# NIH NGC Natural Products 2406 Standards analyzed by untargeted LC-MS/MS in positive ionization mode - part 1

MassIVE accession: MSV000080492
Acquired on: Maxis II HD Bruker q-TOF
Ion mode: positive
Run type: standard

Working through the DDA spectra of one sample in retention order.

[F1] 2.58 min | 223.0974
95.0483 152 C6H7O+
95.0821 129
106.9762 125
107.0481 254 C7H7O+
111.0442 376 C6H7O2+
115.8463 140
116.0072 128
116.1091 125
116.9807 106
121.0650 140 C8H9O+
121.0885 110
143.0508 124 C10H7O+ (loss of C2H8O3)
149.0571 294
149.0959 233 C10H13O+ (loss of C2H2O3)
150.1369 182
153.0814 115
155.0464 114
165.0515 110
166.0578 185
181.0857 999 C10H13O3+ (loss of C2H2O)
206.1935 109
223.0963 454 C12H15O4+ precursor
Annotation: Composition C12H15O4+; not identified further. Confidence 0.91.

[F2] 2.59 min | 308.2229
94.0663 23 C6H8N+
122.0601 202 C7H8NO+
123.0672 91
136.0757 99 C8H10NO+
137.0811 62
149.0822 22
150.0909 26 C9H12NO+
164.1082 23 C10H14NO+
178.1207 26 C11H16NO+
179.1286 111
192.1371 68 C12H18NO+
193.1438 22
206.1508 23
262.2184 92 C17H28NO+ (loss of CH2O2)
290.2119 476 C18H28NO2+ (loss of H2O)
291.2171 73
308.2224 999 C18H30NO3+ precursor
Annotation: Ion C18H30NO3+, likely [M+H]+ of C18H29NO3; structure open. Likely class: Pyridines and derivatives. Confidence 0.98.

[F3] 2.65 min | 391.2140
145.0651 43 C10H9O+
159.0813 54 C11H11O+
201.0916 143 C13H13O2+
202.0988 135
215.1064 47 C14H15O2+
216.1163 45
217.1219 45 C14H17O2+
230.0937 62
245.1175 150 C15H17O3+
246.1209 54
259.1336 999 C16H19O3+
260.1392 205
287.1290 154 C17H19O4+
288.1321 41
345.2084 300 C21H29O4+ (loss of CH2O2)
346.2127 82
373.2035 88 C22H29O5+ (loss of H2O)
Annotation: Ion C22H31O6+, likely [M+H]+ of C22H30O6; structure open. Confidence 0.90.

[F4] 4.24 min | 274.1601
79.0504 36
93.0542 30
105.0422 31
105.0690 96 C8H9+
129.0676 66
165.0682 98 C13H9+
166.0713 39
167.0833 58
182.0957 731 C13H12N+ (loss of C7H8)
183.1023 112
196.1118 61 C14H14N+ (loss of C6H6)
274.1609 999 C20H20N+ precursor
Annotation: Ion C20H20N+, likely [M+H]+ of C20H19N; structure open. Likely class: Benzene and substituted derivatives. Confidence 0.96.

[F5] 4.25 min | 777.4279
83.0502 141 C5H7O+
87.0772 102
95.0502 49 C6H7O+
97.0646 100 C6H9O+
129.0547 300 C6H9O3+
129.0916 999 C7H13O2+
130.0942 58
157.0866 797 C8H13O3+
158.0928 106
189.0771 48 C8H13O5+
229.1446 93 C12H21O4+
271.1555 790 C14H23O5+
272.1622 87
321.1626 61 C25H21+
343.2159 153
357.1922 55 C18H29O7+
385.2260 111 C20H33O7+
386.2185 83
417.1968 95 C16H33O12+
499.2920 121 C26H43O9+
531.2637 78 C22H43O14+
759.4199 62 C38H63O15+ (loss of H2O)
Annotation: Composition C38H65O16+; not identified further. Confidence 0.98.

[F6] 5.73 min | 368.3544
160.9367 44
282.3161 999 C19H40N+ (loss of C4H6O2)
283.3190 43
326.3442 638 C21H44NO+ (loss of C2H2O)
327.3425 66
352.3576 41
368.3528 158 C23H46NO2+ precursor
Annotation: Composition C23H46NO2+; not identified further. Confidence 0.99.

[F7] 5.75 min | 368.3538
206.0911 59
268.3009 71 C18H38N+
282.3150 999 C19H40N+ (loss of C4H6O2)
283.3186 118
326.2881 40
326.3455 570 C21H44NO+ (loss of C2H2O)
Annotation: Composition C23H46NO2+; not identified further. Confidence 0.99.

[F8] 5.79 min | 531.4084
71.0849 199 C5H11+
73.0273 147 C3H5O2+
85.1014 107 C6H13+
105.0003 999 C3H5O2S+
106.0037 55
123.0111 41 C3H7O3S+
255.1752 41
273.1862 179
291.1986 74
345.2070 420 C18H33O4S+
346.2216 88
Annotation: Ion C30H59O5S+, likely [M+H]+ of C30H58O5S; structure open. Confidence 0.96.
Structure candidates for C30H58O5S [M+H]+, most likely first: Didodecyl 3,3'-sulphinylbispropionate, CCCCCCCCCCCCOC(=O)CC[S+]([O-])CCC(=O)OCCCCCCCCCCCC 0.44; CCCCCCCCCCCCOC(=O)CCSCCC(=O)OCCCCCCC(O)CCCCC 0.04; CCCCCCCCCCCCOC(=O)CCSCC(O)C(=O)OCCCCCCCCCCCC 0.03; CCCCCCCCCCCCOC(=O)CCSCCC(=O)OCCCCCCCCCCCCO (in silico) 0.03; not listed 0.46

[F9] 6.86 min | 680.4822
147.1161 41 C11H15+
251.0510 52
327.0781 126
383.1437 208 C22H24O4P+
384.1405 58 C21H23NO4P+
439.2039 499 C26H32O4P+
440.2076 108
495.2684 761 C30H40O4P+
496.2695 189
551.3320 418 C34H48O4P+
552.3378 87
607.3956 519 C38H56O4P+ (loss of C4H11N)
608.3952 173
663.4572 999 C42H64O4P+ (loss of NH3)
664.4565 300 C41H63NO4P+ (loss of CH4)
Annotation: Composition C42H67NO4P+; not identified further. Likely class: Organic phosphoric acids and derivatives. Confidence 0.94.
